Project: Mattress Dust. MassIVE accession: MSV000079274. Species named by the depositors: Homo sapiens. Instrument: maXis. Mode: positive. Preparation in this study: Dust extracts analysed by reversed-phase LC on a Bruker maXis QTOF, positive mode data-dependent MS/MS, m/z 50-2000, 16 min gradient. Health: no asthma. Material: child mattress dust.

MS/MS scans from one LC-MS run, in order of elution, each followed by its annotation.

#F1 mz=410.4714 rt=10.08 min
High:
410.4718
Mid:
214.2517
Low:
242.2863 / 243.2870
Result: Ion formula C28H60N+; adduct and structure open. Class: Organonitrogen compounds. Confidence 0.98.
Peak assignments: m/z 410.4718 precursor; m/z 242.2863 C16H36N+ (C12H24 lost); m/z 214.2517 C14H32N+ (C14H28 lost)

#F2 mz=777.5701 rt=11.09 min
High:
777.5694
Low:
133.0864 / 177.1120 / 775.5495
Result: Ion C40H82NaO12+, likely [M+Na]+ of C40H82O12; structure open. Class: Organooxygen compounds. This ion alone may not settle the call. Confidence 0.91.
Peak assignments: m/z 777.5694 precursor; m/z 177.1120 C8H17O4+; m/z 133.0864 C6H13O3+

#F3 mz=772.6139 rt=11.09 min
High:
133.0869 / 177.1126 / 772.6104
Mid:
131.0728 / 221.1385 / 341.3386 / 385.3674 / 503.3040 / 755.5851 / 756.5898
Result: Ion C40H86NO12+, likely [M+NH4]+ of C40H82O12; structure open. Class: Organooxygen compounds. Confidence 0.98.
Peak assignments: m/z 772.6104 precursor; m/z 756.5898 C39H82NO12+ (CH4 lost); m/z 755.5851 C40H83O12+ (NH3 lost); m/z 503.3040 C22H47O12+; m/z 385.3674 C24H49O3+; m/z 341.3386 C22H45O2+; m/z 221.1385 C10H21O5+; m/z 177.1126 C8H17O4+; m/z 133.0869 C6H13O3+
Chance of each structure for C40H82O12 [M+NH4]+: CCCCCCCCCCCCCCCCCCOCCOCCOCCOCCOCCOCCOCCOCCOCCOCCOCCO: 0.45; other: 0.55

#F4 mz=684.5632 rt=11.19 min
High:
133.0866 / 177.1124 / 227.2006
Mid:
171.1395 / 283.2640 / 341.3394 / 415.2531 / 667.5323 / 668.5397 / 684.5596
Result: Ion C36H78NO10+, likely [M+NH4]+ of C36H74O10; structure open. Class: Organooxygen compounds. Confidence 0.95.
Peak assignments: m/z 684.5596 precursor; m/z 667.5323 C36H75O10+ (NH3 lost); m/z 415.2531 C18H39O10+; m/z 341.3394 C22H45O2+; m/z 283.2640 C18H35O2+; m/z 227.2006 C14H27O2+; m/z 171.1395 C10H19O2+
Chance of each structure for C36H74O10 [M+NH4]+: CCCCCCCCCCCCCCCCCCOCCOCCOCCOCCOCCOCCOCCOCCOCCO: 0.50; other: 0.50
